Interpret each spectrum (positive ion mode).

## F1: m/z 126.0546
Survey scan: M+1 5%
m/z = 126.0544 h = 9999 assignment = C6H8NO2+ (precursor); m/z = 53.0383 h = 752 assignment = C4H5+ loss of C2H3NO2; m/z = 71.0124 h = 658 assignment = C3H3O2+ loss of C3H5N; m/z = 70.0647 h = 546 assignment = C4H8N+ loss of C2O2; m/z = 56.0491 h = 539 assignment = C3H6N+ loss of C3H2O2; m/z = 80.0491 h = 491 assignment = C5H6N+ loss of CH2O2; m/z = 81.0331 h = 488 assignment = C5H5O+ loss of CH3NO; m/z = 108.0439 h = 377 assignment = C6H6NO+ loss of H2O; m/z = 54.0335 h = 369 assignment = C3H4N+ loss of C3H4O2; m/z = 109.0280 h = 257 assignment = C6H5O2+ loss of NH3; m/z = 55.0539 h = 257 assignment = C4H7+ loss of C2HNO2; m/z = 98.0596 h = 240 assignment = C5H8NO+ loss of CO; m/z = 55.0176 h = 176 assignment = C3H3O+ loss of C3H5NO; m/z = 68.9968 h = 165 assignment = C3HO2+ loss of C3H7N; m/z = 57.0332 h = 164 assignment = C3H5O+ loss of C3H3NO; m/z = 53.0397 h = 145; m/z = 64.0022 h = 86; m/z = 81.9322 h = 82
What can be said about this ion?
The ion is C6H8NO2+. Eluted at 2.7 min. CE 35.

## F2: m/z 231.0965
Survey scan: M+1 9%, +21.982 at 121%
m/z = 114.0544 h = 9999 assignment = C5H8NO2+; m/z = 68.0491 h = 3474 assignment = C4H6N+; m/z = 86.0596 h = 2859 assignment = C4H8NO+; m/z = 142.0493 h = 1930 assignment = C6H8NO3+ loss of C3H7NO2; m/z = 128.0700 h = 751 assignment = C6H10NO2+; m/z = 58.0648 h = 446 assignment = C3H8N+; m/z = 203.1022 h = 393; m/z = 171.0759 h = 286; m/z = 199.0704 h = 256; m/z = 228.9201 h = 205
What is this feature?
The ion is C9H15N2O5+. Eluted at 2.9 min. CE 35.

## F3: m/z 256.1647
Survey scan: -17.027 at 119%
m/z = 70.0647 h = 9999 assignment = C4H8N+; m/z = 116.0700 h = 7040 assignment = C5H10NO2+; m/z = 112.0751 h = 5688 assignment = C6H10NO+; m/z = 140.0700 h = 2108 assignment = C7H10NO2+; m/z = 142.0855 h = 587 assignment = C7H12NO2+; m/z = 128.1426 h = 556 assignment = C8H18N+; m/z = 240.2806 h = 538
What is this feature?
Ion C12H22N3O3+, likely [M+H]+ of C12H21N3O3; structure open. Eluted at 2.8 min. CE 35.

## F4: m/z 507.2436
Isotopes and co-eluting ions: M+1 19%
m/z = 196.0960 h = 9999 assignment = C10H14NO3+; m/z = 283.1277 h = 8319 assignment = C13H19N2O5+; m/z = 136.0751 h = 6415 assignment = C8H10NO+; m/z = 179.0696 h = 5620 assignment = C10H11O3+; m/z = 223.1065 h = 2639 assignment = C11H15N2O3+; m/z = 197.1275 h = 2042 assignment = C10H17N2O2+; m/z = 86.0960 h = 1420 assignment = C5H12N+; m/z = 489.2303 h = 1393; m/z = 137.0590 h = 1391 assignment = C8H9O2+; m/z = 355.0560 h = 937; m/z = 408.2543 h = 917; m/z = 265.1180 h = 837 assignment = C13H17N2O4+; m/z = 377.1644 h = 834 assignment = C14H25N4O8+; m/z = 312.1555 h = 795; m/z = 275.2444 h = 784; m/z = 162.1657 h = 750; m/z = 116.1202 h = 686; m/z = 174.1230 h = 662 assignment = C7H16N3O2+
Identity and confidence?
Ion C24H35N4O8+, likely [M+H]+ of C24H34N4O8; structure open. Likely class: Polypeptides. Eluted at 2.9 min. CE 35.
Candidates for C24H34N4O8 [M+H]+, with the chance of each: 7% COC(=O)C(Cc1ccc(O)cc1)NC(=O)C(CO)NC(=O)C(CC(C)C)NC(=O)C1CCC(=O)N1 (in silico) | 4% CCC(C)C(NC(=O)C1CCC(=O)N1)C(=O)NC(CO)C(=O)NC(Cc1ccc(O)cc1)C(=O)OC (in silico) | 89% not listed

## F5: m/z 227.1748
m/z = 227.1745 h = 9999 assignment = C12H23N2O2+ (precursor); m/z = 100.1117 h = 4860 assignment = C6H14N+; m/z = 209.1640 h = 3669 assignment = C12H21N2O+ loss of H2O; m/z = 114.0909 h = 3137 assignment = C6H12NO+; m/z = 96.0805 h = 3105 assignment = C6H10N+; m/z = 79.0539 h = 3010 assignment = C6H7+; m/z = 85.0646 h = 2333 assignment = C5H9O+; m/z = 149.0955 h = 2132 assignment = C10H13O+ loss of C2H10N2O; m/z = 186.0942 h = 1459; m/z = 113.1065 h = 1393 assignment = C6H13N2+; m/z = 104.0409 h = 1340; m/z = 92.8776 h = 1318; m/z = 110.8965 h = 1288; m/z = 116.1585 h = 1210
What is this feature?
The ion is C12H23N2O2+. Eluted at 2.9 min. CE 35.

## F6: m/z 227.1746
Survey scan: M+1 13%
m/z = 227.1746 h = 9999 assignment = C12H23N2O2+ (precursor); m/z = 114.0908 h = 4316 assignment = C6H12NO+; m/z = 96.0803 h = 4055 assignment = C6H10N+; m/z = 209.1642 h = 2658 assignment = C12H21N2O+ loss of H2O; m/z = 100.1115 h = 2507 assignment = C6H14N+; m/z = 69.0695 h = 1642 assignment = C5H9+; m/z = 85.0643 h = 1640 assignment = C5H9O+; m/z = 79.0538 h = 1376 assignment = C6H7+; m/z = 128.0699 h = 899 assignment = C6H10NO2+ loss of C6H13N; m/z = 113.1068 h = 850 assignment = C6H13N2+; m/z = 166.1220 h = 841 assignment = C10H16NO+ loss of C2H7NO; m/z = 55.0539 h = 762 assignment = C4H7+; m/z = 149.0956 h = 578 assignment = C10H13O+ loss of C2H10N2O; m/z = 167.1061 h = 392 assignment = C10H15O2+ loss of C2H8N2; m/z = 56.0491 h = 391 assignment = C3H6N+; m/z = 148.1116 h = 366 assignment = C10H14N+ loss of C2H9NO2; m/z = 91.0538 h = 323 assignment = C7H7+; m/z = 83.0851 h = 319 assignment = C6H11+
What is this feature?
The ion is C12H23N2O2+. Eluted at 2.8 min. CE 35.

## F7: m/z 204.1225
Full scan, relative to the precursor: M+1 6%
m/z = 100.0752 h = 9999 assignment = C5H10NO+; m/z = 204.1223 h = 9872 assignment = C9H18NO4+ (precursor); m/z = 142.1221 h = 6650 assignment = C8H16NO+ loss of CH2O3; m/z = 86.0596 h = 2258 assignment = C4H8NO+; m/z = 84.0805 h = 1631 assignment = C5H10N+; m/z = 186.1116 h = 1348 assignment = C9H16NO3+ loss of H2O; m/z = 59.0486 h = 1160 assignment = C3H7O+; m/z = 55.0540 h = 1139 assignment = C4H7+; m/z = 189.1139 h = 823; m/z = 76.9195 h = 749; m/z = 97.9058 h = 739; m/z = 57.0231 h = 691; m/z = 87.9150 h = 690
Which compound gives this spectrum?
The ion is C9H18NO4+. Eluted at 2.9 min. CE 35.

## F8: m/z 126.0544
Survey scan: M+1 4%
m/z = 126.0544 h = 9999 assignment = C6H8NO2+ (precursor); m/z = 53.0383 h = 843 assignment = C4H5+ loss of C2H3NO2; m/z = 56.0492 h = 745 assignment = C3H6N+ loss of C3H2O2; m/z = 71.0124 h = 656 assignment = C3H3O2+ loss of C3H5N; m/z = 81.0331 h = 598 assignment = C5H5O+ loss of CH3NO; m/z = 80.0491 h = 554 assignment = C5H6N+ loss of CH2O2; m/z = 55.0539 h = 424 assignment = C4H7+ loss of C2HNO2; m/z = 70.0648 h = 344 assignment = C4H8N+ loss of C2O2; m/z = 109.0279 h = 332 assignment = C6H5O2+ loss of NH3; m/z = 108.0438 h = 328 assignment = C6H6NO+ loss of H2O; m/z = 54.0336 h = 309 assignment = C3H4N+ loss of C3H4O2; m/z = 68.9968 h = 307 assignment = C3HO2+ loss of C3H7N; m/z = 98.0595 h = 262 assignment = C5H8NO+ loss of CO; m/z = 55.0175 h = 207 assignment = C3H3O+ loss of C3H5NO; m/z = 57.0332 h = 149 assignment = C3H5O+ loss of C3H3NO; m/z = 84.9594 h = 89; m/z = 71.9739 h = 88; m/z = 86.8643 h = 87
Best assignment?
The ion is C6H8NO2+. Eluted at 3.0 min. CE 35.

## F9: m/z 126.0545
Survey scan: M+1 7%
m/z = 126.0544 h = 9999 assignment = C6H8NO2+ (precursor); m/z = 53.0383 h = 902 assignment = C4H5+ loss of C2H3NO2; m/z = 71.0124 h = 773 assignment = C3H3O2+ loss of C3H5N; m/z = 56.0491 h = 634 assignment = C3H6N+ loss of C3H2O2; m/z = 81.0331 h = 562 assignment = C5H5O+ loss of CH3NO; m/z = 70.0648 h = 527 assignment = C4H8N+ loss of C2O2; m/z = 80.0490 h = 470 assignment = C5H6N+ loss of CH2O2; m/z = 108.0439 h = 390 assignment = C6H6NO+ loss of H2O; m/z = 57.0332 h = 371 assignment = C3H5O+ loss of C3H3NO; m/z = 98.0596 h = 352 assignment = C5H8NO+ loss of CO; m/z = 109.0279 h = 291 assignment = C6H5O2+ loss of NH3; m/z = 54.0335 h = 270 assignment = C3H4N+ loss of C3H4O2; m/z = 55.0539 h = 254 assignment = C4H7+ loss of C2HNO2; m/z = 55.0176 h = 194 assignment = C3H3O+ loss of C3H5NO; m/z = 68.9968 h = 99 assignment = C3HO2+ loss of C3H7N; m/z = 84.9593 h = 97
What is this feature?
The ion is C6H8NO2+. Possibly formed in the source. Eluted at 2.9 min. CE 35.

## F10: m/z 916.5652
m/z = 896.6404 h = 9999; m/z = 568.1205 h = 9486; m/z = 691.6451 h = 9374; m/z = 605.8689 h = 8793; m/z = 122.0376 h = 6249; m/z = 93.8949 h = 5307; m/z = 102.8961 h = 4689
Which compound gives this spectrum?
No annotation. Eluted at 3.0 min. CE 35.

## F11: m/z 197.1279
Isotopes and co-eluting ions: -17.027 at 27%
m/z = 98.0595 h = 9999 assignment = C5H8NO+ loss of C5H9NO; m/z = 70.0648 h = 6718 assignment = C4H8N+; m/z = 155.0851 h = 3310; m/z = 69.9451 h = 2658; m/z = 173.0308 h = 2267; m/z = 55.0539 h = 2239 assignment = C4H7+; m/z = 79.9721 h = 2168; m/z = 183.2130 h = 2036
Which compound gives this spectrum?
The ion is C10H17N2O2+. Eluted at 2.8 min. CE 35.
Candidates for C10H16N2O2 [M+H]+, with the chance of each: 27% Akodionine, CC(C)C1NC(=O)N2C(=O)CCCC12 | 73% not listed

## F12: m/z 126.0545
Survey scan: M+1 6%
m/z = 126.0544 h = 9999 assignment = C6H8NO2+ (precursor); m/z = 53.0383 h = 749 assignment = C4H5+ loss of C2H3NO2; m/z = 81.0331 h = 572 assignment = C5H5O+ loss of CH3NO; m/z = 71.0124 h = 551 assignment = C3H3O2+ loss of C3H5N; m/z = 70.0648 h = 519 assignment = C4H8N+ loss of C2O2; m/z = 80.0491 h = 462 assignment = C5H6N+ loss of CH2O2; m/z = 56.0492 h = 460 assignment = C3H6N+ loss of C3H2O2; m/z = 98.0595 h = 384 assignment = C5H8NO+ loss of CO; m/z = 108.0439 h = 313 assignment = C6H6NO+ loss of H2O; m/z = 109.0280 h = 308 assignment = C6H5O2+ loss of NH3; m/z = 54.0335 h = 268 assignment = C3H4N+ loss of C3H4O2; m/z = 57.0332 h = 262 assignment = C3H5O+ loss of C3H3NO; m/z = 55.0539 h = 190 assignment = C4H7+ loss of C2HNO2; m/z = 55.0175 h = 170 assignment = C3H3O+ loss of C3H5NO; m/z = 68.9966 h = 103 assignment = C3HO2+ loss of C3H7N; m/z = 58.0649 h = 93; m/z = 70.0366 h = 82; m/z = 97.0197 h = 77
Which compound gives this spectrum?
The ion is C6H8NO2+. Possibly formed in the source. Eluted at 2.8 min. CE 35.

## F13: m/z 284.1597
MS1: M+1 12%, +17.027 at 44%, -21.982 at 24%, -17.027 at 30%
m/z = 72.0804 h = 9999 assignment = C4H10N+; m/z = 89.0594 h = 899 assignment = C4H9O2+; m/z = 100.0753 h = 659 assignment = C5H10NO+; m/z = 133.0853 h = 659 assignment = C6H13O3+; m/z = 128.0699 h = 649 assignment = C6H10NO2+; m/z = 120.8573 h = 586; m/z = 86.0959 h = 508 assignment = C5H12N+; m/z = 215.0384 h = 501
Which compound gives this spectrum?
Ion formula probably C13H22N3O4+. Eluted at 2.9 min. CE 35.

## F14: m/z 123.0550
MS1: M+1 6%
m/z = 123.0547 h = 9999 assignment = C6H7N2O+ (precursor); m/z = 80.0491 h = 6928 assignment = C5H6N+ loss of HNCO; m/z = 96.0439 h = 2768 assignment = C5H6NO+ loss of HCN; m/z = 53.0383 h = 1000 assignment = C4H5+ loss of C2H2N2O; m/z = 78.0334 h = 296 assignment = C5H4N+ loss of CH3NO; m/z = 106.0284 h = 150 assignment = C6H4NO+ loss of NH3
Which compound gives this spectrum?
C6H6N2O, seen as [M+H]+. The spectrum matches Nicotinamide, NC(=O)c1cccnc1 (MSI level 2). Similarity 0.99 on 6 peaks. Eluted at 2.7 min. CE 35.

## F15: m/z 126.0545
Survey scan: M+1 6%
m/z = 126.0544 h = 9999 assignment = C6H8NO2+ (precursor); m/z = 81.0331 h = 721 assignment = C5H5O+ loss of CH3NO; m/z = 53.0383 h = 654 assignment = C4H5+ loss of C2H3NO2; m/z = 71.0124 h = 642 assignment = C3H3O2+ loss of C3H5N; m/z = 56.0491 h = 421 assignment = C3H6N+ loss of C3H2O2; m/z = 80.0491 h = 388 assignment = C5H6N+ loss of CH2O2; m/z = 70.0647 h = 361 assignment = C4H8N+ loss of C2O2; m/z = 54.0335 h = 310 assignment = C3H4N+ loss of C3H4O2; m/z = 98.0595 h = 262 assignment = C5H8NO+ loss of CO; m/z = 109.0280 h = 241 assignment = C6H5O2+ loss of NH3; m/z = 108.0440 h = 240 assignment = C6H6NO+ loss of H2O; m/z = 57.0332 h = 221 assignment = C3H5O+ loss of C3H3NO; m/z = 55.0540 h = 182 assignment = C4H7+ loss of C2HNO2; m/z = 55.0176 h = 154 assignment = C3H3O+ loss of C3H5NO; m/z = 68.9967 h = 129 assignment = C3HO2+ loss of C3H7N; m/z = 116.1342 h = 86; m/z = 56.9645 h = 84; m/z = 121.8487 h = 79
Annotation?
The ion is C6H8NO2+. Eluted at 2.9 min. CE 35.

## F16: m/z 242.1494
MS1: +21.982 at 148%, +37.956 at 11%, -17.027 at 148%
m/z = 98.0596 h = 9999 assignment = C5H8NO+; m/z = 126.0544 h = 3078 assignment = C6H8NO2+; m/z = 70.0648 h = 2766 assignment = C4H8N+; m/z = 197.1277 h = 2459 assignment = C10H17N2O2+ loss of CH3NO; m/z = 58.9024 h = 357; m/z = 86.0940 h = 347; m/z = 85.0991 h = 324
What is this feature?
The ion is C11H20N3O3+. Likely class: Carboxylic acids and derivatives. Eluted at 2.7 min. CE 35.

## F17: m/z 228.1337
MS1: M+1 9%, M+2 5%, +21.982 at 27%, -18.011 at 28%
m/z = 129.1017 h = 9999 assignment = C6H13N2O+ loss of C4H5NO2; m/z = 72.0804 h = 7284 assignment = C4H10N+; m/z = 210.1230 h = 4675 assignment = C10H16N3O2+ loss of H2O; m/z = 98.0596 h = 1800 assignment = C5H8NO+; m/z = 139.0497 h = 1618 assignment = C6H7N2O2+ loss of C4H11NO; m/z = 70.0647 h = 932 assignment = C4H8N+; m/z = 72.0441 h = 749 assignment = C3H6NO+; m/z = 139.0864 h = 718 assignment = C7H11N2O+ loss of C3H7NO2; m/z = 84.0804 h = 572 assignment = C5H10N+; m/z = 112.0754 h = 426 assignment = C6H10NO+; m/z = 67.0540 h = 383; m/z = 126.0542 h = 375; m/z = 77.0090 h = 337; m/z = 55.0540 h = 314
Which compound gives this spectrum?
Ion C10H18N3O3+, likely [M+H]+ of C10H17N3O3; structure open. Likely class: Carboxylic acids and derivatives. Eluted at 2.9 min. CE 35.

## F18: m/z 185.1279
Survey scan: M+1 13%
m/z = 95.0488 h = 9999 assignment = C6H7O+ loss of C3H10N2O; m/z = 58.0648 h = 7524 assignment = C3H8N+; m/z = 74.0233 h = 7494 assignment = C2H4NO2+; m/z = 102.0542 h = 6908 assignment = C4H8NO2+ loss of C5H9N; m/z = 58.8920 h = 5751
Which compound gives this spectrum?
The ion is C9H17N2O2+. Eluted at 2.8 min. CE 35.
Candidates for C9H16N2O2 [M+H]+, with the chance of each: 7% tert-butyl(3-isocyanopropyl)carbamic acid, [C-]#[N+]CCCN(C(=O)O)C(C)(C)C | 6% COC(=O)C1CC(C)(C)N=CN1C (in silico) | 87% not listed

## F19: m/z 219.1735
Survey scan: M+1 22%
m/z = 219.1736 h = 9999 assignment = C15H23O+ (precursor); m/z = 203.1423 h = 3610 assignment = C14H19O+ loss of CH4; m/z = 201.0652 h = 1352; m/z = 133.1006 h = 861 assignment = C10H13+ loss of C5H10O; m/z = 105.0690 h = 430 assignment = C8H9+; m/z = 121.1004 h = 397 assignment = C9H13+ loss of C6H10O; m/z = 105.9159 h = 387; m/z = 72.9528 h = 366
What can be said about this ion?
The ion is C15H23O+. Eluted at 2.9 min. CE 35.

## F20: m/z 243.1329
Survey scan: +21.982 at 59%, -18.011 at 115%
m/z = 98.0596 h = 9999 assignment = C5H8NO+; m/z = 128.0700 h = 5903 assignment = C6H10NO2+; m/z = 70.0647 h = 3493 assignment = C4H8N+; m/z = 126.0544 h = 1634 assignment = C6H8NO2+; m/z = 197.1282 h = 1282 assignment = C10H17N2O2+ loss of CH2O2
Annotation?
Ion C11H19N2O4+, likely [M+H]+ of C11H18N2O4; structure open. Likely class: Carboxylic acids and derivatives. Eluted at 2.7 min. CE 35.
Candidates for C11H18N2O4 [M+H]+, with the chance of each: 8% CC(C)C(NC(=O)CN1CCCC1=O)C(=O)O | 5% CC(C)C(NC(=O)C1CCCN1C=O)C(=O)O (in silico) | 87% not listed

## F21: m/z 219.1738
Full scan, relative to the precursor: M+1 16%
m/z = 219.1736 h = 9999 assignment = C15H23O+ (precursor); m/z = 203.1424 h = 3203 assignment = C14H19O+ loss of CH4; m/z = 133.1006 h = 691 assignment = C10H13+ loss of C5H10O; m/z = 119.0850 h = 665 assignment = C9H11+; m/z = 121.1007 h = 607 assignment = C9H13+ loss of C6H10O; m/z = 105.0694 h = 390 assignment = C8H9+; m/z = 161.1315 h = 268 assignment = C12H17+ loss of C3H6O; m/z = 81.0695 h = 251 assignment = C6H9+; m/z = 87.0437 h = 232; m/z = 187.1113 h = 218; m/z = 161.0952 h = 196 assignment = C11H13O+ loss of C4H10; m/z = 147.1165 h = 194 assignment = C11H15+ loss of C4H8O; m/z = 91.0538 h = 194 assignment = C7H7+; m/z = 143.0848 h = 155; m/z = 145.1005 h = 154 assignment = C11H13+ loss of C4H10O; m/z = 176.0647 h = 149; m/z = 81.9633 h = 143; m/z = 95.1020 h = 137
Identity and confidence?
The ion is C15H23O+. Likely class: Benzene and substituted derivatives. Possibly formed in the source. Eluted at 2.7 min. CE 35.

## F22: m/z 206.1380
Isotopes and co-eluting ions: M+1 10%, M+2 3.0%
m/z = 76.0753 h = 9999 assignment = C3H10NO+; m/z = 206.1380 h = 3759 assignment = C9H20NO4+ (precursor); m/z = 58.0648 h = 3252 assignment = C3H8N+; m/z = 188.1274 h = 2663 assignment = C9H18NO3+ loss of H2O; m/z = 102.0545 h = 1932 assignment = C4H8NO2+ (piece *C(=O)NCCCO); m/z = 170.1170 h = 1473 assignment = C9H16NO2+ loss of 2 H2O; m/z = 74.0233 h = 1285 assignment = C2H4NO2+; m/z = 85.0643 h = 956 assignment = C5H9O+; m/z = 95.0487 h = 915 assignment = C6H7O+; m/z = 67.0539 h = 674 assignment = C5H7+; m/z = 84.0439 h = 660 assignment = C4H6NO+; m/z = 57.0696 h = 640 assignment = C4H9+; m/z = 69.0695 h = 611 assignment = C5H9+; m/z = 56.0128 h = 579 assignment = C2H2NO+; m/z = 59.0488 h = 574 assignment = C3H7O+; m/z = 103.0749 h = 453 assignment = C5H11O2+ (piece *C(O)C(C)(C)CO); m/z = 142.1220 h = 252; m/z = 116.0524 h = 249
Best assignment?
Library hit: Dexpanthenol; C9H19NO4; [M+H]+; CC(C)(CO)C(O)C(=O)NCCCO. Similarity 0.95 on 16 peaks. Eluted at 2.8 min. CE 35.

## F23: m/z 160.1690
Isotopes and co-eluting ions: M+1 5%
m/z = 100.1116 h = 9999 assignment = C6H14N+ loss of C3H8O; m/z = 58.0648 h = 3525 assignment = C3H8N+; m/z = 160.1690 h = 2798 assignment = C9H22NO+ (precursor); m/z = 57.0695 h = 727 assignment = C4H9+; m/z = 104.1065 h = 476 assignment = C5H14NO+ loss of C4H8; m/z = 93.0361 h = 340; m/z = 92.0520 h = 333; m/z = 142.1587 h = 329; m/z = 138.0435 h = 263; m/z = 92.8698 h = 248; m/z = 136.0420 h = 227
What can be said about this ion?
Ion C9H22NO+, likely [M+H]+ of C9H21NO; structure open. Eluted at 2.7 min. CE 35.
Candidates for C9H21NO [M+H]+, with the chance of each: 15% 4-[butyl(methyl)amino]butan-2-ol, CCCCN(C)CCC(C)O (in silico) | 85% not listed

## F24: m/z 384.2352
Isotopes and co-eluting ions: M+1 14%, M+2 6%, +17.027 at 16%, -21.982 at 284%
m/z = 384.2351 h = 9999 assignment = C18H35NNaO6+ (precursor); m/z = 86.0960 h = 1245 assignment = C5H12N+; m/z = 117.0903 h = 478 assignment = C6H13O2+; m/z = 296.1599 h = 456; m/z = 142.9381 h = 373; m/z = 98.0594 h = 337 assignment = C5H8NO+; m/z = 309.2023 h = 312 assignment = C16H30NaO4+ loss of C2H5NO2; m/z = 175.1315 h = 307 assignment = C9H19O3+; m/z = 268.1646 h = 241 assignment = C15H24O4+•; m/z = 183.0760 h = 228; m/z = 130.0782 h = 220; m/z = 197.1276 h = 216
Annotation?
Ion C18H35NNaO6+, likely [M+Na]+ of C18H35NO6; structure open. Another ion of the same compound would help confirm this. Eluted at 3.0 min. CE 35.

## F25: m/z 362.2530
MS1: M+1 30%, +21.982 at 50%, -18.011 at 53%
m/z = 251.1998 h = 9999 assignment = C16H27O2+; m/z = 76.0388 h = 9179 assignment = C2H6NO2+; m/z = 326.2314 h = 7773 assignment = C18H32NO4+ loss of 2 H2O; m/z = 95.0851 h = 4790 assignment = C7H11+; m/z = 233.1894 h = 4516 assignment = C16H25O+; m/z = 308.2213 h = 4428 assignment = C18H30NO3+ loss of 3 H2O; m/z = 81.0695 h = 3767 assignment = C6H9+; m/z = 109.1006 h = 3757 assignment = C8H13+; m/z = 121.1004 h = 3247 assignment = C9H13+; m/z = 93.0694 h = 3027 assignment = C7H9+; m/z = 67.0539 h = 2998 assignment = C5H7+; m/z = 72.0482 h = 2438; m/z = 62.9701 h = 2330; m/z = 215.1776 h = 2258 assignment = C16H23+; m/z = 320.9945 h = 2137; m/z = 105.0964 h = 2097; m/z = 136.9821 h = 2029
Best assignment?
Ion C18H36NO6+, likely [M+H]+ of C18H35NO6; structure open. Eluted at 2.9 min. CE 35.
Candidates for C18H35NO6 [M+H]+, with the chance of each: 19% O=C(O)CNC(=O)CCCCCCCC(O)C(O)CCCCCCO (in silico) | 81% not listed

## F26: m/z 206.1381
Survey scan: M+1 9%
m/z = 76.0752 h = 9999 assignment = C3H10NO+; m/z = 206.1379 h = 3969 assignment = C9H20NO4+ (precursor); m/z = 58.0648 h = 3730 assignment = C3H8N+; m/z = 188.1273 h = 3000 assignment = C9H18NO3+ loss of H2O; m/z = 102.0544 h = 2116 assignment = C4H8NO2+ (piece *C(=O)NCCCO); m/z = 170.1168 h = 1676 assignment = C9H16NO2+ loss of 2 H2O; m/z = 74.0232 h = 1185 assignment = C2H4NO2+; m/z = 85.0643 h = 934 assignment = C5H9O+; m/z = 95.0486 h = 924 assignment = C6H7O+; m/z = 67.0538 h = 854 assignment = C5H7+; m/z = 69.0695 h = 782 assignment = C5H9+; m/z = 84.0439 h = 718 assignment = C4H6NO+; m/z = 57.0695 h = 707 assignment = C4H9+; m/z = 59.0487 h = 632 assignment = C3H7O+; m/z = 56.0128 h = 533 assignment = C2H2NO+; m/z = 103.0748 h = 521 assignment = C5H11O2+ (piece *C(O)C(C)(C)CO); m/z = 124.0751 h = 326 assignment = C7H10NO+ loss of C2H10O3; m/z = 142.1218 h = 218
Identity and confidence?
Putatively Dexpanthenol (C9H19NO4, [M+H]+): CC(C)(CO)C(O)C(=O)NCCCO. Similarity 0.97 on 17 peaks. Eluted at 2.9 min. CE 35.

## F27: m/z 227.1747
m/z = 100.1116 h = 9999 assignment = C6H14N+; m/z = 85.0644 h = 6484 assignment = C5H9O+; m/z = 70.0649 h = 5073 assignment = C4H8N+; m/z = 227.1743 h = 5068 assignment = C12H23N2O2+ (precursor); m/z = 128.1428 h = 4514 assignment = C8H18N+ loss of C4H5NO2; m/z = 55.0539 h = 4460 assignment = C4H7+; m/z = 60.9714 h = 3437; m/z = 72.0804 h = 3337 assignment = C4H10N+; m/z = 107.0850 h = 3278 assignment = C8H11+; m/z = 68.9490 h = 3244; m/z = 182.1266 h = 3083; m/z = 202.2518 h = 2724; m/z = 197.2196 h = 2595; m/z = 182.9139 h = 2453
Which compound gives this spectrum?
The ion is C12H23N2O2+. Eluted at 2.9 min. CE 35.

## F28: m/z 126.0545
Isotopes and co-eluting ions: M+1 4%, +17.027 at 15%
m/z = 126.0544 h = 9999 assignment = C6H8NO2+ (precursor); m/z = 53.0383 h = 778 assignment = C4H5+ loss of C2H3NO2; m/z = 81.0331 h = 605 assignment = C5H5O+ loss of CH3NO; m/z = 56.0492 h = 588 assignment = C3H6N+ loss of C3H2O2; m/z = 71.0124 h = 572 assignment = C3H3O2+ loss of C3H5N; m/z = 80.0491 h = 464 assignment = C5H6N+ loss of CH2O2; m/z = 70.0648 h = 413 assignment = C4H8N+ loss of C2O2; m/z = 98.0595 h = 368 assignment = C5H8NO+ loss of CO; m/z = 108.0439 h = 355 assignment = C6H6NO+ loss of H2O; m/z = 54.0335 h = 325 assignment = C3H4N+ loss of C3H4O2; m/z = 55.0540 h = 230 assignment = C4H7+ loss of C2HNO2; m/z = 68.9968 h = 197 assignment = C3HO2+ loss of C3H7N; m/z = 57.0332 h = 191 assignment = C3H5O+ loss of C3H3NO; m/z = 84.9592 h = 184; m/z = 109.0279 h = 180 assignment = C6H5O2+ loss of NH3; m/z = 58.0649 h = 156; m/z = 55.0176 h = 152 assignment = C3H3O+ loss of C3H5NO; m/z = 116.8878 h = 91
What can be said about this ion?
The ion is C6H8NO2+. Eluted at 2.7 min. CE 35.

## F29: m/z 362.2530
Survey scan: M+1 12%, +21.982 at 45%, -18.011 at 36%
m/z = 251.1996 h = 9999 assignment = C16H27O2+; m/z = 76.0389 h = 9457 assignment = C2H6NO2+; m/z = 95.0850 h = 8446 assignment = C7H11+; m/z = 326.2315 h = 7641 assignment = C18H32NO4+ loss of 2 H2O; m/z = 109.1006 h = 6391 assignment = C8H13+; m/z = 81.0695 h = 5956 assignment = C6H9+; m/z = 233.1893 h = 5229 assignment = C16H25O+; m/z = 280.2263 h = 4116 assignment = C17H30NO2+ loss of CH6O4; m/z = 67.0539 h = 3906 assignment = C5H7+; m/z = 308.2214 h = 3728 assignment = C18H30NO3+ loss of 3 H2O; m/z = 215.1789 h = 2262 assignment = C16H23+; m/z = 135.1164 h = 2240 assignment = C10H15+; m/z = 93.0694 h = 2163 assignment = C7H9+; m/z = 121.1007 h = 2132 assignment = C9H13+; m/z = 107.0850 h = 2042 assignment = C8H11+; m/z = 79.0538 h = 1922 assignment = C6H7+; m/z = 149.1320 h = 1650 assignment = C11H17+; m/z = 123.1165 h = 1636 assignment = C9H15+
Identity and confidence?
Ion C18H36NO6+, likely [M+H]+ of C18H35NO6; structure open. Likely class: Carboxylic acids and derivatives. Eluted at 2.9 min. CE 35.
Candidates for C18H35NO6 [M+H]+, with the chance of each: 16% O=C(O)CNC(=O)CCCCCCCC(O)C(O)CCCCCCO (in silico) | 84% not listed

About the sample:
Species: Homo sapiens
Mass spectrometer: Obitrap ID-X Tribrid
Study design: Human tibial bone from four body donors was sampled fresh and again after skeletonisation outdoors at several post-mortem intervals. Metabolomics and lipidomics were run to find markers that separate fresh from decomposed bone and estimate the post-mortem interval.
Method: HILIC, positive ESI, metabolomics
Decomposition stage: Fresh
Material: tibial bone
Time: 2-10 days (fresh, pre-placement)
Clinical group: deceased body donor
Project: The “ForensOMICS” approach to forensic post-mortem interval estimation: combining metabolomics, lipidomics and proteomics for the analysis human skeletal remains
